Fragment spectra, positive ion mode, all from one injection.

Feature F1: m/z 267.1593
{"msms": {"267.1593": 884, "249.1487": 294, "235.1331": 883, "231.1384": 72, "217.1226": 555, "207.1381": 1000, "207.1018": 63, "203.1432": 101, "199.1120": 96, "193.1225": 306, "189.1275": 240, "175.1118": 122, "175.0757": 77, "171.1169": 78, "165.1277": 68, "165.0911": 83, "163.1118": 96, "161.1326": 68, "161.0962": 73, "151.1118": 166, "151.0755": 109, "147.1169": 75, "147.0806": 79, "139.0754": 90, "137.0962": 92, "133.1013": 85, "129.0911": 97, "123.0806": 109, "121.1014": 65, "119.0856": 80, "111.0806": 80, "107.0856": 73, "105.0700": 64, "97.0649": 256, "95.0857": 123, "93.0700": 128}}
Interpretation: The ion is C15H23O4+. Estimated probability 1.00. Retention time: 7.6 min.
Peak formulas, by exact mass: 267.1593 C15H23O4+ precursor; 249.1487 C15H21O3+ loss of H2O; 235.1331 C14H19O3+ loss of CH4O; 231.1384 C15H19O2+ loss of 2 H2O; 217.1226 C14H17O2+ loss of CH6O2; 207.1381 C13H19O2+ loss of C2H4O2; 207.1018 C12H15O3+ loss of C3H8O; 203.1432 C14H19O+ loss of CH2O2 + H2O; 199.1120 C14H15O+ loss of CH8O3; 193.1225 C12H17O2+ loss of C3H6O2; 189.1275 C13H17O+ loss of C2H6O3; 175.1118 C12H15O+ loss of C3H8O3; 171.1169 C13H15+ loss of C2H8O4; 165.1277 C11H17O+; 165.0911 C10H13O2+; 163.1118 C11H15O+; 161.1326 C12H17+; 161.0962 C11H13O+; 151.1118 C10H15O+; 151.0755 C9H11O2+; 147.1169 C11H15+; 147.0806 C10H11O+; 139.0754 C8H11O2+; 137.0962 C9H13O+; 133.1013 C10H13+; 129.0911 C7H13O2+; 123.0806 C8H11O+; 121.1014 C9H13+; 119.0856 C9H11+; 111.0806 C7H11O+; 107.0856 C8H11+; 105.0700 C8H9+; 97.0649 C6H9O+; 95.0857 C7H11+; 93.0700 C7H9+

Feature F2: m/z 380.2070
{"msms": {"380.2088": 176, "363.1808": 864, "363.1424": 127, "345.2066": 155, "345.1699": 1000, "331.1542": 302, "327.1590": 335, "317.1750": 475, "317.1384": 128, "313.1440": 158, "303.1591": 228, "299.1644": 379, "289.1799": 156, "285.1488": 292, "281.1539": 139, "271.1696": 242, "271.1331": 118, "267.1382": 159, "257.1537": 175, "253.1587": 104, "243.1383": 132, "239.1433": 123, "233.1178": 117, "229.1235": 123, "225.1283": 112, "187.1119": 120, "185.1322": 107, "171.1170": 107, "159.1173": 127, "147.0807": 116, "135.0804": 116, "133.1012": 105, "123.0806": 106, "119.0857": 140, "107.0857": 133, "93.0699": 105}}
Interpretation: Ion C20H30NO6+, likely [M+NH4]+ of C20H26O6; structure open. Estimated probability 0.97. Retention time: 7.7 min.
Peak formulas, by exact mass: 380.2088 C20H30NO6+ precursor; 363.1808 C20H27O6+ loss of NH3; 345.1699 C20H25O5+ loss of H2O + NH3; 331.1542 C19H23O5+ loss of CH7NO; 327.1590 C20H23O4+ loss of 2 H2O + NH3; 317.1750 C19H25O4+ loss of CH5NO2; 317.1384 C18H21O5+ loss of C2H9NO; 313.1440 C19H21O4+ loss of CH9NO2; 303.1591 C18H23O4+ loss of C2H7NO2; 299.1644 C19H23O3+ loss of CH7NO3; 289.1799 C18H25O3+ loss of C2H5NO3; 285.1488 C18H21O3+ loss of C2H9NO3; 281.1539 C19H21O2+ loss of CH9NO4; 271.1696 C18H23O2+; 271.1331 C17H19O3+; 267.1382 C18H19O2+; 257.1537 C17H21O2+; 253.1587 C18H21O+; 243.1383 C16H19O2+; 239.1433 C17H19O+; 233.1178 C14H17O3+; 229.1235 C15H17O2+; 187.1119 C13H15O+; 185.1322 C14H17+; 171.1170 C13H15+; 159.1173 C12H15+; 147.0807 C10H11O+; 135.0804 C9H11O+; 133.1012 C10H13+; 123.0806 C8H11O+; 119.0857 C9H11+; 107.0857 C8H11+; 93.0699 C7H9+

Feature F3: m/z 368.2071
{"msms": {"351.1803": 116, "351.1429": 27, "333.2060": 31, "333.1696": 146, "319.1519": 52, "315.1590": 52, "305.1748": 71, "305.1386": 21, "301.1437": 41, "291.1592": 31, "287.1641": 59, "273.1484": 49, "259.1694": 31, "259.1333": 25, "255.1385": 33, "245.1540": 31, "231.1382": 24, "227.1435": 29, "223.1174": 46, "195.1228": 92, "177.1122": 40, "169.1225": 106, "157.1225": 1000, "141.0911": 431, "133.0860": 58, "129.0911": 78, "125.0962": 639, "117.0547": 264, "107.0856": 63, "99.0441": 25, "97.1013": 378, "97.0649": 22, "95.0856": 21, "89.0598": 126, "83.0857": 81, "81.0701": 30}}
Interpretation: Ion C19H30NO6+, likely [M+NH4]+ of C19H26O6; structure open. Estimated probability 0.99. Retention time: 7.6 min.
Peak formulas, by exact mass: 351.1803 C19H27O6+ loss of NH3; 333.1696 C19H25O5+ loss of H2O + NH3; 315.1590 C19H23O4+ loss of 2 H2O + NH3; 305.1748 C18H25O4+ loss of CH5NO2; 301.1437 C18H21O4+ loss of CH9NO2; 287.1641 C18H23O3+ loss of CH7NO3; 273.1484 C17H21O3+ loss of C2H9NO3; 223.1174 C9H19O6+; 195.1228 C8H19O5+; 169.1225 C10H17O2+; 157.1225 C9H17O2+; 141.0911 C8H13O2+; 133.0860 C6H13O3+; 129.0911 C7H13O2+; 125.0962 C8H13O+; 117.0547 C5H9O3+; 107.0856 C8H11+; 97.1013 C7H13+; 89.0598 C4H9O2+; 83.0857 C6H11+

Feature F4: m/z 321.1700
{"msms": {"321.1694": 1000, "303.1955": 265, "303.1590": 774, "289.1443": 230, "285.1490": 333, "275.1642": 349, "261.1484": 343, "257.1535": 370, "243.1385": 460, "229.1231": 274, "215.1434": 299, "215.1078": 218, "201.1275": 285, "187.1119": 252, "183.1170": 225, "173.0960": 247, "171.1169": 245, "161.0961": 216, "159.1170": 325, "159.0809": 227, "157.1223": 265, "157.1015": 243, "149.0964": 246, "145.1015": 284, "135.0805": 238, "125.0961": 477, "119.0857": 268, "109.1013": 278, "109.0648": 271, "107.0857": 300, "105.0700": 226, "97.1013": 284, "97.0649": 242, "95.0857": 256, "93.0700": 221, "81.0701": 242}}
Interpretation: The ion is C18H25O5+. Estimated probability 0.95. Retention time: 7.7 min.
Peak formulas, by exact mass: 321.1694 C18H25O5+ precursor; 303.1590 C18H23O4+ loss of H2O; 289.1443 C17H21O4+ loss of CH4O; 285.1490 C18H21O3+ loss of 2 H2O; 275.1642 C17H23O3+ loss of CH2O2; 261.1484 C16H21O3+ loss of C2H4O2; 257.1535 C17H21O2+ loss of CH2O2 + H2O; 243.1385 C16H19O2+ loss of C2H6O3; 229.1231 C15H17O2+ loss of C3H8O3; 215.1434 C15H19O+; 215.1078 C14H15O2+; 201.1275 C14H17O+; 187.1119 C13H15O+; 183.1170 C14H15+; 173.0960 C12H13O+; 171.1169 C13H15+; 161.0961 C11H13O+; 159.1170 C12H15+; 159.0809 C11H11O+; 157.1223 C9H17O2+; 157.1015 C12H13+; 149.0964 C10H13O+; 145.1015 C11H13+; 135.0805 C9H11O+; 125.0961 C8H13O+; 119.0857 C9H11+; 109.1013 C8H13+; 109.0648 C7H9O+; 107.0857 C8H11+; 105.0700 C8H9+; 97.1013 C7H13+; 97.0649 C6H9O+; 95.0857 C7H11+; 93.0700 C7H9+; 81.0701 C6H9+

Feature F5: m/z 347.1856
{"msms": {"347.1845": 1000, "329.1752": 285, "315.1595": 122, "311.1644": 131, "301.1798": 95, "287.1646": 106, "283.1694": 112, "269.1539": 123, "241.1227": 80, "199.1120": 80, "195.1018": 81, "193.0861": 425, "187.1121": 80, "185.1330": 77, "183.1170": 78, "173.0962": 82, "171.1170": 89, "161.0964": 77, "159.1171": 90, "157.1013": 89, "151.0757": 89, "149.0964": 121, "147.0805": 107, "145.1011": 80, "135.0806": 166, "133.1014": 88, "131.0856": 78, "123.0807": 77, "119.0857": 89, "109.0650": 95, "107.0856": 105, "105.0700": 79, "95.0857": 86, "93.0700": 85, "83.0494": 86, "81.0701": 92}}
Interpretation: The ion is C20H27O5+. Estimated probability 1.00. Retention time: 7.7 min.
Peak formulas, by exact mass: 347.1845 C20H27O5+ precursor; 329.1752 C20H25O4+ loss of H2O; 315.1595 C19H23O4+ loss of CH4O; 311.1644 C20H23O3+ loss of 2 H2O; 301.1798 C19H25O3+ loss of CH2O2; 287.1646 C18H23O3+ loss of C2H4O2; 283.1694 C19H23O2+ loss of CH2O2 + H2O; 269.1539 C18H21O2+ loss of C2H6O3; 241.1227 C16H17O2+; 199.1120 C14H15O+; 195.1018 C11H15O3+; 193.0861 C11H13O3+; 187.1121 C13H15O+; 185.1330 C14H17+; 183.1170 C14H15+; 173.0962 C12H13O+; 171.1170 C13H15+; 161.0964 C11H13O+; 159.1171 C12H15+; 157.1013 C12H13+; 151.0757 C9H11O2+; 149.0964 C10H13O+; 147.0805 C10H11O+; 145.1011 C11H13+; 135.0806 C9H11O+; 133.1014 C10H13+; 131.0856 C10H11+; 123.0807 C8H11O+; 119.0857 C9H11+; 109.0650 C7H9O+; 107.0856 C8H11+; 105.0700 C8H9+; 95.0857 C7H11+; 93.0700 C7H9+; 83.0494 C5H7O+; 81.0701 C6H9+

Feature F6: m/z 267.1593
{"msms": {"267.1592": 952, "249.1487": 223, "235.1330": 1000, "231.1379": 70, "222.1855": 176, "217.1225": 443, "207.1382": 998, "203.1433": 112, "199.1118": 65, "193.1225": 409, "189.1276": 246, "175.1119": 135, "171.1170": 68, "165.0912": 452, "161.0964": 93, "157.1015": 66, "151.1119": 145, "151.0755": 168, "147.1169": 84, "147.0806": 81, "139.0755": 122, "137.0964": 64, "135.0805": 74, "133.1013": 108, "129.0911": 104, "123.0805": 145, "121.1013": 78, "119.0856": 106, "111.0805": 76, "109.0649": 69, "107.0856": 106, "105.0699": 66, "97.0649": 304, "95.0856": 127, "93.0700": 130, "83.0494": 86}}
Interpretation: The ion is C15H23O4+. Estimated probability 1.00. Retention time: 7.7 min.
Peak formulas, by exact mass: 267.1592 C15H23O4+ precursor; 249.1487 C15H21O3+ loss of H2O; 235.1330 C14H19O3+ loss of CH4O; 231.1379 C15H19O2+ loss of 2 H2O; 217.1225 C14H17O2+ loss of CH6O2; 207.1382 C13H19O2+ loss of C2H4O2; 203.1433 C14H19O+ loss of CH2O2 + H2O; 199.1118 C14H15O+ loss of CH8O3; 193.1225 C12H17O2+ loss of C3H6O2; 189.1276 C13H17O+ loss of C2H6O3; 175.1119 C12H15O+ loss of C3H8O3; 171.1170 C13H15+ loss of C2H8O4; 165.0912 C10H13O2+; 161.0964 C11H13O+; 157.1015 C12H13+; 151.1119 C10H15O+; 151.0755 C9H11O2+; 147.1169 C11H15+; 147.0806 C10H11O+; 139.0755 C8H11O2+; 137.0964 C9H13O+; 135.0805 C9H11O+; 133.1013 C10H13+; 129.0911 C7H13O2+; 123.0805 C8H11O+; 121.1013 C9H13+; 119.0856 C9H11+; 111.0805 C7H11O+; 109.0649 C7H9O+; 107.0856 C8H11+; 105.0699 C8H9+; 97.0649 C6H9O+; 95.0856 C7H11+; 93.0700 C7H9+; 83.0494 C5H7O+

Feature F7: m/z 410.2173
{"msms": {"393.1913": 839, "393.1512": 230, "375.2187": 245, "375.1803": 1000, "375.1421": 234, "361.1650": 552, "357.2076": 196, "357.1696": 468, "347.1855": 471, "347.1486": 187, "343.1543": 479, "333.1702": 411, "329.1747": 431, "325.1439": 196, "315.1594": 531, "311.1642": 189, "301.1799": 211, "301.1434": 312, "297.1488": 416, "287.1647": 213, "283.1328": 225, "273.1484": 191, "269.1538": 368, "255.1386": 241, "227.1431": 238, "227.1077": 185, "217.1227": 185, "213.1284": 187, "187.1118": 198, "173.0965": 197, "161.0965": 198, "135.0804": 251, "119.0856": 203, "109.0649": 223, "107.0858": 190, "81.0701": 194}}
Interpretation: Ion C21H32NO7+, likely [M+NH4]+ of C21H28O7; structure open. Estimated probability 0.95. Retention time: 7.6 min.
Peak formulas, by exact mass: 393.1913 C21H29O7+ loss of NH3; 375.1803 C21H27O6+ loss of H2O + NH3; 361.1650 C20H25O6+ loss of CH7NO; 357.1696 C21H25O5+ loss of 2 H2O + NH3; 347.1855 C20H27O5+ loss of CH5NO2; 347.1486 C19H23O6+ loss of C2H9NO; 343.1543 C20H23O5+ loss of CH9NO2; 333.1702 C19H25O5+ loss of C2H7NO2; 329.1747 C20H25O4+ loss of CH7NO3; 325.1439 C20H21O4+ loss of CH11NO3; 315.1594 C19H23O4+ loss of C2H9NO3; 311.1642 C20H23O3+ loss of CH9NO4; 301.1799 C19H25O3+; 301.1434 C18H21O4+; 297.1488 C19H21O3+; 287.1647 C18H23O3+; 283.1328 C18H19O3+; 273.1484 C17H21O3+; 269.1538 C18H21O2+; 227.1431 C16H19O+; 217.1227 C14H17O2+; 213.1284 C15H17O+; 187.1118 C13H15O+; 173.0965 C12H13O+; 161.0965 C11H13O+; 135.0804 C9H11O+; 119.0856 C9H11+; 109.0649 C7H9O+; 107.0858 C8H11+; 81.0701 C6H9+

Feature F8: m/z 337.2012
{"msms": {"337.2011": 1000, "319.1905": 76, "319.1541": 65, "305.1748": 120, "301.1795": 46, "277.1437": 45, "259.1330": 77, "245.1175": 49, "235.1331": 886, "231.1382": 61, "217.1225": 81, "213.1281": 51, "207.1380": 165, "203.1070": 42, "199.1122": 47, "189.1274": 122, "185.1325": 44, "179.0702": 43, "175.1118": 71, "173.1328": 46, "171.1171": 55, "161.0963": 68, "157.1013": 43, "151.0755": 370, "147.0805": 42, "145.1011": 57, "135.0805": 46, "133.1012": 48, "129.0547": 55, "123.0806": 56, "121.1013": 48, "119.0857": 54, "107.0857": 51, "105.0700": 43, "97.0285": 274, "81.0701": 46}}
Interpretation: The ion is C19H29O5+. Estimated probability 0.99. Retention time: 7.6 min.
Peak formulas, by exact mass: 337.2011 C19H29O5+ precursor; 319.1905 C19H27O4+ loss of H2O; 305.1748 C18H25O4+ loss of CH4O; 301.1795 C19H25O3+ loss of 2 H2O; 277.1437 C16H21O4+ loss of C3H8O; 259.1330 C16H19O3+ loss of C3H10O2; 235.1331 C14H19O3+; 231.1382 C15H19O2+; 217.1225 C14H17O2+; 207.1380 C13H19O2+; 203.1070 C13H15O2+; 189.1274 C13H17O+; 185.1325 C14H17+; 179.0702 C10H11O3+; 175.1118 C12H15O+; 173.1328 C13H17+; 171.1171 C13H15+; 161.0963 C11H13O+; 157.1013 C12H13+; 151.0755 C9H11O2+; 147.0805 C10H11O+; 145.1011 C11H13+; 135.0805 C9H11O+; 133.1012 C10H13+; 129.0547 C6H9O3+; 123.0806 C8H11O+; 121.1013 C9H13+; 119.0857 C9H11+; 107.0857 C8H11+; 105.0700 C8H9+; 97.0285 C5H5O2+; 81.0701 C6H9+

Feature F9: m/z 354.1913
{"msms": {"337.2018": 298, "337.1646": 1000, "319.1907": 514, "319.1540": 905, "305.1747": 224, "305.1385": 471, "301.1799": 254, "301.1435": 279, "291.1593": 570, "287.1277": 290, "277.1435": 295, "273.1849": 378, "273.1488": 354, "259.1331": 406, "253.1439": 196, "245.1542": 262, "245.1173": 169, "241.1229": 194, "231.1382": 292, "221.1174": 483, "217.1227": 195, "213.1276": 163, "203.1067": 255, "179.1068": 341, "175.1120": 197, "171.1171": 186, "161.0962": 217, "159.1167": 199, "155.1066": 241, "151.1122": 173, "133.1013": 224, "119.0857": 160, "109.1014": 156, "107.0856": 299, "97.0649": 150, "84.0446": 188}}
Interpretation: Ion C18H28NO6+, likely [M+NH4]+ of C18H24O6; structure open. Estimated probability 0.97. Retention time: 7.6 min.
Peak formulas, by exact mass: 337.1646 C18H25O6+ loss of NH3; 319.1540 C18H23O5+ loss of H2O + NH3; 305.1385 C17H21O5+ loss of CH7NO; 301.1435 C18H21O4+ loss of 2 H2O + NH3; 291.1593 C17H23O4+ loss of CH5NO2; 287.1277 C17H19O4+ loss of CH9NO2; 277.1435 C16H21O4+ loss of C2H7NO2; 273.1488 C17H21O3+ loss of CH7NO3; 259.1331 C16H19O3+ loss of C2H9NO3; 253.1439 C14H21O4+; 245.1542 C16H21O2+; 245.1173 C15H17O3+; 241.1229 C16H17O2+; 231.1382 C15H19O2+; 221.1174 C13H17O3+; 217.1227 C14H17O2+; 213.1276 C15H17O+; 203.1067 C13H15O2+; 179.1068 C11H15O2+; 175.1120 C12H15O+; 171.1171 C13H15+; 161.0962 C11H13O+; 159.1167 C12H15+; 155.1066 C9H15O2+; 151.1122 C10H15O+; 133.1013 C10H13+; 119.0857 C9H11+; 109.1014 C8H13+; 107.0856 C8H11+; 97.0649 C6H9O+

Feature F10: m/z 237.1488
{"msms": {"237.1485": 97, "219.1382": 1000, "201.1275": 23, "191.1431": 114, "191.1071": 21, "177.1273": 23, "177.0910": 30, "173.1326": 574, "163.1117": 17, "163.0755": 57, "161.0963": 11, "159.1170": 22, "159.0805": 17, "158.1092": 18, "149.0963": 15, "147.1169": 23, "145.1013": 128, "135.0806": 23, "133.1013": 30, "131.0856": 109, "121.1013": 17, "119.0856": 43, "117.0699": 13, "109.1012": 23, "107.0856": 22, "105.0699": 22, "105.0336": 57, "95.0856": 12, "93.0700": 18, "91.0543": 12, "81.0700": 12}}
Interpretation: Ion C14H21O3+, likely [M+H]+ of C14H20O3; structure open. Estimated probability 0.97. Retention time: 7.7 min.
Peak formulas, by exact mass: 237.1485 C14H21O3+ precursor; 219.1382 C14H19O2+ loss of H2O; 191.1431 C13H19O+ loss of CH2O2; 173.1326 C13H17+ loss of CH2O2 + H2O; 163.0755 C10H11O2+ loss of C4H10O; 145.1013 C11H13+ loss of C3H8O3; 131.0856 C10H11+; 119.0856 C9H11+; 105.0336 C7H5O+

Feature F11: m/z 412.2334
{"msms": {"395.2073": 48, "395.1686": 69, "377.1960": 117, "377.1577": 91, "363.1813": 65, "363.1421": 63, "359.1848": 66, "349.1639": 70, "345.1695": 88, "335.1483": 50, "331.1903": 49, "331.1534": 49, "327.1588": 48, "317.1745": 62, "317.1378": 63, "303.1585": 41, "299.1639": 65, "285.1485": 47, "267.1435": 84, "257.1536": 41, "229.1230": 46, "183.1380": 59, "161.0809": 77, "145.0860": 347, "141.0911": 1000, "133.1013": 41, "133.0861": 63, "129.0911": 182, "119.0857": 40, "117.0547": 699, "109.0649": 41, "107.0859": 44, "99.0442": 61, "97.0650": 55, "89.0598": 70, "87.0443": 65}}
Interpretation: Ion C21H34NO7+, likely [M+NH4]+ of C21H30O7; structure open. Estimated probability 0.96. Retention time: 7.6 min.
Peak formulas, by exact mass: 395.2073 C21H31O7+ loss of NH3; 377.1960 C21H29O6+ loss of H2O + NH3; 363.1813 C20H27O6+ loss of CH7NO; 359.1848 C21H27O5+ loss of 2 H2O + NH3; 349.1639 C19H25O6+ loss of C2H9NO; 345.1695 C20H25O5+ loss of CH9NO2; 335.1483 C18H23O6+ loss of C3H11NO; 331.1903 C20H27O4+ loss of CH7NO3; 331.1534 C19H23O5+ loss of C2H11NO2; 327.1588 C20H23O4+ loss of CH11NO3; 317.1745 C19H25O4+ loss of C2H9NO3; 317.1378 C18H21O5+ loss of C3H13NO2; 303.1585 C18H23O4+; 299.1639 C19H23O3+; 285.1485 C18H21O3+; 267.1435 C11H23O7+; 183.1380 C11H19O2+; 161.0809 C7H13O4+; 145.0860 C7H13O3+; 141.0911 C8H13O2+; 133.1013 C10H13+; 133.0861 C6H13O3+; 129.0911 C7H13O2+; 119.0857 C9H11+; 117.0547 C5H9O3+; 109.0649 C7H9O+; 107.0859 C8H11+; 99.0442 C5H7O2+; 97.0650 C6H9O+; 89.0598 C4H9O2+; 87.0443 C4H7O2+

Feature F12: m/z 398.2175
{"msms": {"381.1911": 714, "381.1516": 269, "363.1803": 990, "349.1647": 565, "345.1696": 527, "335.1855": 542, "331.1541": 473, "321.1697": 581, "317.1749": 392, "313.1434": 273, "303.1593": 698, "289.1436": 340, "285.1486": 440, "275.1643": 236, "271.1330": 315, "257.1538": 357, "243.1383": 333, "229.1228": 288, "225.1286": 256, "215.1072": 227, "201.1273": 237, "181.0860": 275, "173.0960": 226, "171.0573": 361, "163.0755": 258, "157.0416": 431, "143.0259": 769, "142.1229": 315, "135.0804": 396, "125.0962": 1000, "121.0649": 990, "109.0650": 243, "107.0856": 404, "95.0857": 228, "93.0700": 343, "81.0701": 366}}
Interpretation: The ion is C20H32NO7+. Estimated probability 1.00. Retention time: 7.6 min.
Peak formulas, by exact mass: 381.1911 C20H29O7+ loss of NH3; 363.1803 C20H27O6+ loss of H2O + NH3; 349.1647 C19H25O6+ loss of CH7NO; 345.1696 C20H25O5+ loss of 2 H2O + NH3; 335.1855 C19H27O5+ loss of CH5NO2; 331.1541 C19H23O5+ loss of CH9NO2; 321.1697 C18H25O5+ loss of C2H7NO2; 317.1749 C19H25O4+ loss of CH7NO3; 313.1434 C19H21O4+ loss of CH11NO3; 303.1593 C18H23O4+ loss of C2H9NO3; 289.1436 C17H21O4+; 285.1486 C18H21O3+; 275.1643 C17H23O3+; 271.1330 C17H19O3+; 257.1538 C17H21O2+; 215.1072 C14H15O2+; 201.1273 C14H17O+; 181.0860 C10H13O3+; 173.0960 C12H13O+; 163.0755 C10H11O2+; 135.0804 C9H11O+; 125.0962 C8H13O+; 121.0649 C8H9O+; 109.0650 C7H9O+; 107.0856 C8H11+; 95.0857 C7H11+; 93.0700 C7H9+; 81.0701 C6H9+

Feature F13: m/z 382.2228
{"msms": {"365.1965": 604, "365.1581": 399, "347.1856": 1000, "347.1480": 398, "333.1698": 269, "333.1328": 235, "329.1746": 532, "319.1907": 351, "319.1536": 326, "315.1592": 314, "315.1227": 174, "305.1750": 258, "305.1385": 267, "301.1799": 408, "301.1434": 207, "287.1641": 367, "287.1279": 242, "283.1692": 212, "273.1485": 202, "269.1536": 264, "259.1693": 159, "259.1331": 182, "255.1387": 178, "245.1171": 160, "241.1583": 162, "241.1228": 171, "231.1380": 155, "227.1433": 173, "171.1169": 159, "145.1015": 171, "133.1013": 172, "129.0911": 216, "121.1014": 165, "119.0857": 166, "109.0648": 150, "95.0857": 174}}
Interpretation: Ion C20H32NO6+, likely [M+NH4]+ of C20H28O6; structure open. Estimated probability 0.97. Retention time: 7.7 min.
Peak formulas, by exact mass: 365.1965 C20H29O6+ loss of NH3; 347.1856 C20H27O5+ loss of H2O + NH3; 333.1698 C19H25O5+ loss of CH7NO; 329.1746 C20H25O4+ loss of 2 H2O + NH3; 319.1907 C19H27O4+ loss of CH5NO2; 319.1536 C18H23O5+ loss of C2H9NO; 315.1592 C19H23O4+ loss of CH9NO2; 305.1750 C18H25O4+ loss of C2H7NO2; 305.1385 C17H21O5+ loss of C3H11NO; 301.1799 C19H25O3+ loss of CH7NO3; 301.1434 C18H21O4+ loss of C2H11NO2; 287.1641 C18H23O3+ loss of C2H9NO3; 287.1279 C17H19O4+ loss of C3H13NO2; 283.1692 C19H23O2+ loss of CH9NO4; 273.1485 C17H21O3+; 269.1536 C18H21O2+; 259.1693 C17H23O2+; 255.1387 C17H19O2+; 241.1583 C17H21O+; 231.1380 C15H19O2+; 171.1169 C13H15+; 145.1015 C11H13+; 133.1013 C10H13+; 129.0911 C7H13O2+; 121.1014 C9H13+; 119.0857 C9H11+; 109.0648 C7H9O+; 95.0857 C7H11+

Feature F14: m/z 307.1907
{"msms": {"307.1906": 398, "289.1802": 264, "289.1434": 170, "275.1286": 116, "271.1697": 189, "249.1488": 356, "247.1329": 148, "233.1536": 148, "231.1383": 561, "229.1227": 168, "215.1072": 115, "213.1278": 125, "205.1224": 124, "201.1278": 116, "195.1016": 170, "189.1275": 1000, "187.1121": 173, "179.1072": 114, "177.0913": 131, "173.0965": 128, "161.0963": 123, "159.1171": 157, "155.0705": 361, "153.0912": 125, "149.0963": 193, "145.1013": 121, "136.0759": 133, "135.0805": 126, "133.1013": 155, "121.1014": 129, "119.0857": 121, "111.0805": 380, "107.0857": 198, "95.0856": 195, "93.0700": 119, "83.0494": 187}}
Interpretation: The ion is C18H27O4+. Estimated probability 1.00. Retention time: 7.7 min.
Peak formulas, by exact mass: 307.1906 C18H27O4+ precursor; 289.1802 C18H25O3+ loss of H2O; 271.1697 C18H23O2+ loss of 2 H2O; 249.1488 C15H21O3+ loss of C3H6O; 247.1329 C15H19O3+ loss of C3H8O; 233.1536 C15H21O2+ loss of C3H6O2; 231.1383 C15H19O2+ loss of C3H8O2; 229.1227 C15H17O2+ loss of C3H10O2; 213.1278 C15H17O+ loss of C3H10O3; 205.1224 C13H17O2+; 201.1278 C14H17O+; 195.1016 C11H15O3+; 189.1275 C13H17O+; 187.1121 C13H15O+; 179.1072 C11H15O2+; 177.0913 C11H13O2+; 173.0965 C12H13O+; 161.0963 C11H13O+; 159.1171 C12H15+; 155.0705 C8H11O3+; 153.0912 C9H13O2+; 149.0963 C10H13O+; 145.1013 C11H13+; 135.0805 C9H11O+; 133.1013 C10H13+; 121.1014 C9H13+; 119.0857 C9H11+; 111.0805 C7H11O+; 107.0857 C8H11+; 95.0856 C7H11+; 93.0700 C7H9+; 83.0494 C5H7O+

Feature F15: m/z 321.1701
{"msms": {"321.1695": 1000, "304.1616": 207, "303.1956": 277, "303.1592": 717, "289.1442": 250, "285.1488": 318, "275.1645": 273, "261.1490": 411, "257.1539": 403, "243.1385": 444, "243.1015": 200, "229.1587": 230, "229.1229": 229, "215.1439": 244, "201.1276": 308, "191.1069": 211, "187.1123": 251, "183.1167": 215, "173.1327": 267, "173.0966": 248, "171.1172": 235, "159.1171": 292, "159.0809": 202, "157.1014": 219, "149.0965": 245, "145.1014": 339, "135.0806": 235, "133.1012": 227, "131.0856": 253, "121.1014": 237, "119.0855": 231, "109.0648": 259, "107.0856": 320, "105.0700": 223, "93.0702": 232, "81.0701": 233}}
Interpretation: The ion is C18H25O5+. Estimated probability 1.00. Retention time: 7.6 min.
Peak formulas, by exact mass: 321.1695 C18H25O5+ precursor; 303.1592 C18H23O4+ loss of H2O; 289.1442 C17H21O4+ loss of CH4O; 285.1488 C18H21O3+ loss of 2 H2O; 275.1645 C17H23O3+ loss of CH2O2; 261.1490 C16H21O3+ loss of C2H4O2; 257.1539 C17H21O2+ loss of CH2O2 + H2O; 243.1385 C16H19O2+ loss of C2H6O3; 243.1015 C15H15O3+ loss of C3H10O2; 229.1587 C16H21O+ loss of C2H4O4; 229.1229 C15H17O2+ loss of C3H8O3; 215.1439 C15H19O+; 201.1276 C14H17O+; 191.1069 C12H15O2+; 187.1123 C13H15O+; 183.1167 C14H15+; 173.1327 C13H17+; 173.0966 C12H13O+; 171.1172 C13H15+; 159.1171 C12H15+; 159.0809 C11H11O+; 157.1014 C12H13+; 149.0965 C10H13O+; 145.1014 C11H13+; 135.0806 C9H11O+; 133.1012 C10H13+; 131.0856 C10H11+; 121.1014 C9H13+; 119.0855 C9H11+; 109.0648 C7H9O+; 107.0856 C8H11+; 105.0700 C8H9+; 93.0702 C7H9+; 81.0701 C6H9+

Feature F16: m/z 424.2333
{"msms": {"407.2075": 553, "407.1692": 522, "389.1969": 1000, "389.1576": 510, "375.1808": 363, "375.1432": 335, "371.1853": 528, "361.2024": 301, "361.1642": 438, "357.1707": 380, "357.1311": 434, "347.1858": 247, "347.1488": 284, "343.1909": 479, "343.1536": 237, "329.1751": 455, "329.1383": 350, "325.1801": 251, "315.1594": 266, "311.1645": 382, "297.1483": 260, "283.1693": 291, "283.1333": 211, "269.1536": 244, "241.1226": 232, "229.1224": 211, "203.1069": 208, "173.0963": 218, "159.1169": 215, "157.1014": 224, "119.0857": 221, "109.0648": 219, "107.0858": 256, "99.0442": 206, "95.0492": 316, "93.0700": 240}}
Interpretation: Ion C22H34NO7+, likely [M+NH4]+ of C22H30O7; structure open. Estimated probability 0.95. Retention time: 7.6 min.
Peak formulas, by exact mass: 407.2075 C22H31O7+ loss of NH3; 389.1969 C22H29O6+ loss of H2O + NH3; 375.1808 C21H27O6+ loss of CH7NO; 371.1853 C22H27O5+ loss of 2 H2O + NH3; 361.2024 C21H29O5+ loss of CH5NO2; 361.1642 C20H25O6+ loss of C2H9NO; 357.1707 C21H25O5+ loss of CH9NO2; 347.1858 C20H27O5+ loss of C2H7NO2; 347.1488 C19H23O6+ loss of C3H11NO; 343.1909 C21H27O4+ loss of CH7NO3; 343.1536 C20H23O5+ loss of C2H11NO2; 329.1751 C20H25O4+ loss of C2H9NO3; 329.1383 C19H21O5+ loss of C3H13NO2; 325.1801 C21H25O3+ loss of CH9NO4; 315.1594 C19H23O4+; 311.1645 C20H23O3+; 297.1483 C19H21O3+; 283.1693 C19H23O2+; 229.1224 C15H17O2+; 203.1069 C13H15O2+; 173.0963 C12H13O+; 159.1169 C12H15+; 157.1014 C12H13+; 119.0857 C9H11+; 109.0648 C7H9O+; 107.0858 C8H11+; 99.0442 C5H7O2+; 95.0492 C6H7O+; 93.0700 C7H9+

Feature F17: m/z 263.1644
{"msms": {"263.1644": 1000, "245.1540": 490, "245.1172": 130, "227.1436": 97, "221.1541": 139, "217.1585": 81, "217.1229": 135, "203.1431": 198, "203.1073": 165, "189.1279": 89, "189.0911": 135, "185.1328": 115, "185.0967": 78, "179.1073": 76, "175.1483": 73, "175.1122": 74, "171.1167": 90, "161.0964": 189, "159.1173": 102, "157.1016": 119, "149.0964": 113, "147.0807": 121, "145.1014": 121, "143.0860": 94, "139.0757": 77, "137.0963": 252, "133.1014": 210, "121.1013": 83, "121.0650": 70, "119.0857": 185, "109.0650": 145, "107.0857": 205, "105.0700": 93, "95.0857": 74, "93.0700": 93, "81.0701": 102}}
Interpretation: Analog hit: Damsin | C=C1C(=O)OC2C1CCC(C)C1CCC(=O)C12C | [M+H]+ | delta +14.0157 | +CH2. (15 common, 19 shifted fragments) So [M+H]+ of C16H22O3. The scaffold is a hypothesis. Retention time: 7.6 min.
Peak formulas, by exact mass: 263.1644 C16H23O3+ precursor; 245.1540 C16H21O2+ loss of H2O; 227.1436 C16H19O+ loss of 2 H2O; 217.1585 C15H21O+ loss of CH2O2; 203.1431 C14H19O+ loss of C2H4O2; 203.1073 C13H15O2+ loss of C3H8O; 189.1279 C13H17O+ loss of C3H6O2; 189.0911 C12H13O2+ loss of C4H10O; 185.1328 C14H17+ loss of C2H6O3; 185.0967 C13H13O+ loss of C3H10O2; 175.1483 C13H19+ loss of C3H4O3; 175.1122 C12H15O+ loss of C4H8O2; 171.1167 C13H15+ loss of C3H8O3; 161.0964 C11H13O+; 159.1173 C12H15+; 157.1016 C12H13+; 149.0964 C10H13O+; 147.0807 C10H11O+; 145.1014 C11H13+; 143.0860 C11H11+; 137.0963 C9H13O+; 133.1014 C10H13+; 121.1013 C9H13+; 121.0650 C8H9O+; 119.0857 C9H11+; 109.0650 C7H9O+; 107.0857 C8H11+; 105.0700 C8H9+; 95.0857 C7H11+; 93.0700 C7H9+; 81.0701 C6H9+

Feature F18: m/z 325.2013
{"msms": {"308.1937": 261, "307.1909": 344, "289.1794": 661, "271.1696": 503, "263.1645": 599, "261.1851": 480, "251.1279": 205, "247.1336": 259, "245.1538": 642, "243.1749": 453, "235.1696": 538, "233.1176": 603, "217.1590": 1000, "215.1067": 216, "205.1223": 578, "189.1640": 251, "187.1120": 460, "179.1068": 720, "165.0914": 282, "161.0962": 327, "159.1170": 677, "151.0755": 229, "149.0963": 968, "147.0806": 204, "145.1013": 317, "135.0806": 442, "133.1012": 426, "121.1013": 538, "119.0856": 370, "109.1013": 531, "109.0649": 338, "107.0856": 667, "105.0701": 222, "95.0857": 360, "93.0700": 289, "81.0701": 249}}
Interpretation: The ion is C18H29O5+. Estimated probability 1.00. Retention time: 7.7 min.
Peak formulas, by exact mass: 307.1909 C18H27O4+ loss of H2O; 289.1794 C18H25O3+ loss of 2 H2O; 271.1696 C18H23O2+ loss of 3 H2O; 263.1645 C16H23O3+ loss of C2H6O2; 261.1851 C17H25O2+ loss of CH2O2 + H2O; 251.1279 C14H19O4+ loss of C4H10O; 247.1336 C15H19O3+ loss of C3H10O2; 245.1538 C16H21O2+ loss of C2H8O3; 243.1749 C17H23O+ loss of CH6O4; 235.1696 C15H23O2+ loss of C3H6O3; 217.1590 C15H21O+; 205.1223 C13H17O2+; 189.1640 C14H21+; 179.1068 C11H15O2+; 165.0914 C10H13O2+; 161.0962 C11H13O+; 159.1170 C12H15+; 151.0755 C9H11O2+; 149.0963 C10H13O+; 147.0806 C10H11O+; 145.1013 C11H13+; 135.0806 C9H11O+; 133.1012 C10H13+; 121.1013 C9H13+; 119.0856 C9H11+; 109.1013 C8H13+; 109.0649 C7H9O+; 107.0856 C8H11+; 105.0701 C8H9+; 95.0857 C7H11+; 93.0700 C7H9+; 81.0701 C6H9+

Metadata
Source given for the study: Ocean Environmental Samples
Mass spectrometer: Q Exactive
Study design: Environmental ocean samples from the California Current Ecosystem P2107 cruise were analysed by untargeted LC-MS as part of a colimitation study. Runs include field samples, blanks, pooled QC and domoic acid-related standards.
Method: Q Exactive
Dataset: 220420 CCEP2107Colimitation EnvMetabOrbi
